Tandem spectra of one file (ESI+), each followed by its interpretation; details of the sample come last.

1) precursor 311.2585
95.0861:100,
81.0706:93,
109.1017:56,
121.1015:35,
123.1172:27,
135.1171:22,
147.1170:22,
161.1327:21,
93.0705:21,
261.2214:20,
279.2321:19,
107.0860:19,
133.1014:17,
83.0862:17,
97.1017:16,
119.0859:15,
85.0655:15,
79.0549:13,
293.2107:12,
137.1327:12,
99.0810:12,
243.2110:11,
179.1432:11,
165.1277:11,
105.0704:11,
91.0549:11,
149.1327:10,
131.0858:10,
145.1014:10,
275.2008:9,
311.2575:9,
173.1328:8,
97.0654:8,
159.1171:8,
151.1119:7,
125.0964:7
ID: Fragment formulas: 135.1171 C10H15+, 123.1172 C9H15+, 121.1015 C9H13+, 109.1017 C8H13+, 95.0861 C7H11+, 81.0706 C6H9+. Ion formula C19H35O3+; adduct and structure open. Estimated probability 1.00. Elutes at 8.6 min.

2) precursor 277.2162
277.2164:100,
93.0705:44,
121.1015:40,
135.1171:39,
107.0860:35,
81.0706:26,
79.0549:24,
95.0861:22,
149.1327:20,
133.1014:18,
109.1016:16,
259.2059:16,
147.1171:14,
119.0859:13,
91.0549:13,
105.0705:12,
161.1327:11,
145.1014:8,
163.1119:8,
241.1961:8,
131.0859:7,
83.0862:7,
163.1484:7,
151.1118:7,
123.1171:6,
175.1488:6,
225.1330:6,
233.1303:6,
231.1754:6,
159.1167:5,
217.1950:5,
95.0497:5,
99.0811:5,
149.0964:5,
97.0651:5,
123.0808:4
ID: Ion formula C18H29O2+; adduct and structure open. Estimated probability 1.00. Elutes at 8.8 min.

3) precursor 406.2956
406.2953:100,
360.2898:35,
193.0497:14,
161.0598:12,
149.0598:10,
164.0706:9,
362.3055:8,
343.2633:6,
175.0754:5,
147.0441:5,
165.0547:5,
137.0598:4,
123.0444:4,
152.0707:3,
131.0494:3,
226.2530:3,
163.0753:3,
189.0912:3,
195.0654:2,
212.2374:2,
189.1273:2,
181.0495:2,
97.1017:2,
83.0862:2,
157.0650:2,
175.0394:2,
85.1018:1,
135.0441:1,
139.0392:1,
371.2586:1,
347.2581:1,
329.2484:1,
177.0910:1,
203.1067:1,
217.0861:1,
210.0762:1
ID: Fragment formulas: 360.2898 C23H38NO2+, 193.0497 C10H9O4+, 161.0598 C10H9O2+, 149.0598 C9H9O2+. Ion formula C24H40NO4+; adduct and structure open. Estimated probability 0.99. Elutes at 8.8 min.

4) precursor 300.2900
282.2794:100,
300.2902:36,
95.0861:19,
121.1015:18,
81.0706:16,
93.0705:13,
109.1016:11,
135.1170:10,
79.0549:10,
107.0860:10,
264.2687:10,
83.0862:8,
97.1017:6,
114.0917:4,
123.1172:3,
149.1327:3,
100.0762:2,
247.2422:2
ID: Assigned ions: 282.2794 C18H36NO+, 121.1015 C9H13+, 109.1016 C8H13+, 95.0861 C7H11+, 93.0705 C7H9+, 81.0706 C6H9+. Ion C18H38NO2+, likely [M+H]+ of C18H37NO2; structure open. Estimated probability 0.95. Elutes at 8.6 min.

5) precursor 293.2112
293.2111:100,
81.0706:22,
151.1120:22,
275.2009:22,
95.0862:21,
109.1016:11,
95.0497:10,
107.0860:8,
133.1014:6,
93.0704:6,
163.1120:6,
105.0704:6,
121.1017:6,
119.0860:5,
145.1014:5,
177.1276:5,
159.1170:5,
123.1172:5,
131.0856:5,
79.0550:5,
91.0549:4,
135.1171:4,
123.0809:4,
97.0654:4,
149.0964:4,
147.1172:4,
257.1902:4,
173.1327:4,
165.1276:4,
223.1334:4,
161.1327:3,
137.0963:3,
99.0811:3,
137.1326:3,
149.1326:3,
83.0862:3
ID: Fragments: 275.2009 C18H27O2+, 151.1120 C10H15O+, 81.0706 C6H9+. Ion formula C18H29O3+; adduct and structure open. Estimated probability 1.00. Elutes at 8.8 min.

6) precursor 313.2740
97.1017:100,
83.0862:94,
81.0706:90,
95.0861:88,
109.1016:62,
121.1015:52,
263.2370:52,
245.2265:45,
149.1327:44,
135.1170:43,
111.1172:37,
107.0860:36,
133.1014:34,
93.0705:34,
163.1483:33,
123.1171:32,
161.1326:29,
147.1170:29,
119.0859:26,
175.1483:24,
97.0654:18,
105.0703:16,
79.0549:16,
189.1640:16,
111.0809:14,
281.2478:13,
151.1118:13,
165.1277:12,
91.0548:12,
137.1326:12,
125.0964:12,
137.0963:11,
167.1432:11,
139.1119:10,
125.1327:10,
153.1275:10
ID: Fragments: 121.1015 C9H13+, 109.1016 C8H13+, 97.1017 C7H13+, 95.0861 C7H11+, 83.0862 C6H11+, 81.0706 C6H9+. Ion formula C19H37O3+; adduct and structure open. Estimated probability 0.99. Elutes at 9.0 min.

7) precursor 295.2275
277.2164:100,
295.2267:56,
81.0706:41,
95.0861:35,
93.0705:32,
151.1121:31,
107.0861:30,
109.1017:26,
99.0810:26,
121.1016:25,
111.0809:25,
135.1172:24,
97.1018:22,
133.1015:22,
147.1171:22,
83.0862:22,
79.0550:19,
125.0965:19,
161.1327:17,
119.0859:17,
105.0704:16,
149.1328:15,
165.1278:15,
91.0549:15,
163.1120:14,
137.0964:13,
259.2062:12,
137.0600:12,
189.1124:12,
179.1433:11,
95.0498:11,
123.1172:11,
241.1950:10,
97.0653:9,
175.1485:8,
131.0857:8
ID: Ion formula C18H31O3+; adduct and structure open. Estimated probability 1.00. Elutes at 8.9 min.

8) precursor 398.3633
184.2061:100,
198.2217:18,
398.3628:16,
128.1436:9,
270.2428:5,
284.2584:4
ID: Tentative composition C24H48NO3+. Estimated probability 0.84. Elutes at 8.9 min.

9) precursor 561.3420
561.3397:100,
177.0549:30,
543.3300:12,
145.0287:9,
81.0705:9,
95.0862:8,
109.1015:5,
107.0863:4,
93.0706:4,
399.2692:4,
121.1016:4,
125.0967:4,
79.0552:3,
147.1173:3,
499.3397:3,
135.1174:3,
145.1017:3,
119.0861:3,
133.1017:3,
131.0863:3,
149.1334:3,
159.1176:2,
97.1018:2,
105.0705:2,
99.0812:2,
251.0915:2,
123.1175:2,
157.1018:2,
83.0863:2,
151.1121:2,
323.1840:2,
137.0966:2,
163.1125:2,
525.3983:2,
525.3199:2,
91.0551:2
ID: No annotation. Elutes at 8.9 min.

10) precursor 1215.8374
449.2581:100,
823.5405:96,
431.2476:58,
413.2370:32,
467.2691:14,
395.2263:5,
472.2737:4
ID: No confident match or formula. Elutes at 8.7 min.

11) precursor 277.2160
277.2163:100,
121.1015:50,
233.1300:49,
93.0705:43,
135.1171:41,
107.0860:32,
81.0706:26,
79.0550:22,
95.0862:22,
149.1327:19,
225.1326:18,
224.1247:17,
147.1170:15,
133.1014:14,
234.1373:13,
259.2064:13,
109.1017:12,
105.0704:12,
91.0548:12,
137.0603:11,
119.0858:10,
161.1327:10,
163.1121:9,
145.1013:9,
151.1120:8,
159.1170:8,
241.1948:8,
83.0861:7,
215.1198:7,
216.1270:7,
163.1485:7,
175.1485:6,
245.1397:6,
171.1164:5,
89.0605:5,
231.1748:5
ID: Ion formula C18H29O2+; adduct and structure open. Likely class: Fatty Acyls. Estimated probability 1.00. Elutes at 8.7 min.

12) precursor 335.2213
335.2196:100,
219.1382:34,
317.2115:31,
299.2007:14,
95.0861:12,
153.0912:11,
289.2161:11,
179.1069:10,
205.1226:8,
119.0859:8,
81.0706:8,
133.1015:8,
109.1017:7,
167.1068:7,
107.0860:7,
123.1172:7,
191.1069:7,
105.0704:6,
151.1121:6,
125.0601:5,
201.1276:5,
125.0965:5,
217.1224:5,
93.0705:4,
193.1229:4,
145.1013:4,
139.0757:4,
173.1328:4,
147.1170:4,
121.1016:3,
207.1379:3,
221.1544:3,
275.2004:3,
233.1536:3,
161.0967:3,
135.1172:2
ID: Not annotated. Elutes at 9.0 min.

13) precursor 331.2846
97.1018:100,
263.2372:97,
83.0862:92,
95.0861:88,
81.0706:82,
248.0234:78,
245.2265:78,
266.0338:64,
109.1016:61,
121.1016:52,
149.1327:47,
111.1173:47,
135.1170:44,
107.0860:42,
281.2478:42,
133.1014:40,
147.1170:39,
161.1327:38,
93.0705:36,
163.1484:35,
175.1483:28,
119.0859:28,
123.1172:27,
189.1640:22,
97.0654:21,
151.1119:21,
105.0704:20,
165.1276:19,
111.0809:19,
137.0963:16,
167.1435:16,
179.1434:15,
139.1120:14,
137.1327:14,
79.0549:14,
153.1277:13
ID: Ion C19H39O4+, likely [M+H]+ of C19H38O4; structure open. Likely class: Fatty Acyls. Estimated probability 0.99. Elutes at 8.9 min.
Structure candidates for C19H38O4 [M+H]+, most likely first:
  methyl 10,18-dihydroxyoctadecanoate, COC(=O)CCCCCCCCC(O)CCCCCCCCO, p=17%
  methyl 9,18-dihydroxyoctadecanoate, COC(=O)CCCCCCCC(O)CCCCCCCCCO, p=16%
  methyl 9,10-dihydroxyoctadecanoate, CCCCCCCCC(O)C(O)CCCCCCCC(=O)OC, p=6%
  none of these, p=61%

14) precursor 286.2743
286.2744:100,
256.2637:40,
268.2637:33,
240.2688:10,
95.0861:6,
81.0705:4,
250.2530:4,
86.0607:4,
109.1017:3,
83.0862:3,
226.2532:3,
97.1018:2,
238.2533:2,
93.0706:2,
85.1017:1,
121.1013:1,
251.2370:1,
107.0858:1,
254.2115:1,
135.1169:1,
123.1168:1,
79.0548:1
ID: Fragments: 268.2637 C17H34NO+, 256.2637 C16H34NO+. Ion formula C17H36NO2+; adduct and structure open. Estimated probability 1.00. Elutes at 8.8 min.

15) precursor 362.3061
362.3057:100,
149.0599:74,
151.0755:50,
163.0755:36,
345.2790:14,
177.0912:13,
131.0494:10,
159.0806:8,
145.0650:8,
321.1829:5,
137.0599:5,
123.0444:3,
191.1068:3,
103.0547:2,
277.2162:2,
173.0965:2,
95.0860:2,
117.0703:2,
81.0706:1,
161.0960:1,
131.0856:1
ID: Fragment formulas: 345.2790 C23H37O2+, 163.0755 C10H11O2+, 151.0755 C9H11O2+, 149.0599 C9H9O2+. Ion formula C23H40NO2+; adduct and structure open. Likely class: Carboxylic acids and derivatives. Estimated probability 0.99. Elutes at 8.9 min.

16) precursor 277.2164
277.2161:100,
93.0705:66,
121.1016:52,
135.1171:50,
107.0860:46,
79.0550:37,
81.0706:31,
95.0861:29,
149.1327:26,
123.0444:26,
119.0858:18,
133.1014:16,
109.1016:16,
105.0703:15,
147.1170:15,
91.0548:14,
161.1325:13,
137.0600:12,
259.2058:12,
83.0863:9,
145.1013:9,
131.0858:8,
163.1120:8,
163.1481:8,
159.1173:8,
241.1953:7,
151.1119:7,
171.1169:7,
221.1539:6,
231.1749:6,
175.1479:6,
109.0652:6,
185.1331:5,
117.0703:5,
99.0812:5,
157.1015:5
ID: Ion formula C18H29O2+; adduct and structure open. May be an in-source fragment. Estimated probability 1.00. Elutes at 8.9 min.

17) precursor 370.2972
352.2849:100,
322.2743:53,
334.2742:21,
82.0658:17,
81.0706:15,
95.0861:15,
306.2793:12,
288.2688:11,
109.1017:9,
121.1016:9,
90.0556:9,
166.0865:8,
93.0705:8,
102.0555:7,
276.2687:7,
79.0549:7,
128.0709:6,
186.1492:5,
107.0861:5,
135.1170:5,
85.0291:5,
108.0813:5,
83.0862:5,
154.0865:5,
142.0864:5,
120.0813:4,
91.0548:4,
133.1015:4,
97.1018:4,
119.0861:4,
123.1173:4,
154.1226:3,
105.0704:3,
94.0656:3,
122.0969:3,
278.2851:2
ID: Peaks explained: 352.2849 C21H38NO3+, 334.2742 C21H36NO2+, 322.2743 C20H36NO2+, 82.0658 C5H8N+. Tentative composition C21H40NO4+. Estimated probability 0.79. Elutes at 8.6 min.

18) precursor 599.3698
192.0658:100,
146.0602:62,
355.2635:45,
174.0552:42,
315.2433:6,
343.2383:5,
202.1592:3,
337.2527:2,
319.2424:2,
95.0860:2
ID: Ion C34H51N2O7+, likely [M+NH4]+ of C34H47NO7; structure open. Likely class: Steroids and steroid derivatives. Estimated probability 0.98. Elutes at 9.0 min.
Structure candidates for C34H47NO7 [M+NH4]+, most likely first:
  CC(CCC(=O)O)C1CCC2C3C(O)CC4CC(OC(=O)CC5C(=O)Nc6ccccc65)CCC4(C)C3CC(O)C12C (in silico), p=15%
  none of these, p=85%

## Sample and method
Organism: Mus musculus
Instrument: Q Exactive
Preparation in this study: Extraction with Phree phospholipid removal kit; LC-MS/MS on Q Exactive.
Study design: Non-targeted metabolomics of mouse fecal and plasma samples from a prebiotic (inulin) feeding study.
Extract: Phree phospholipid removal kit
Treatment: inulin prebiotic
Material: feces
Project: Plasma and Fecal Samples
Keywords: metabolomics, plasma
MassIVE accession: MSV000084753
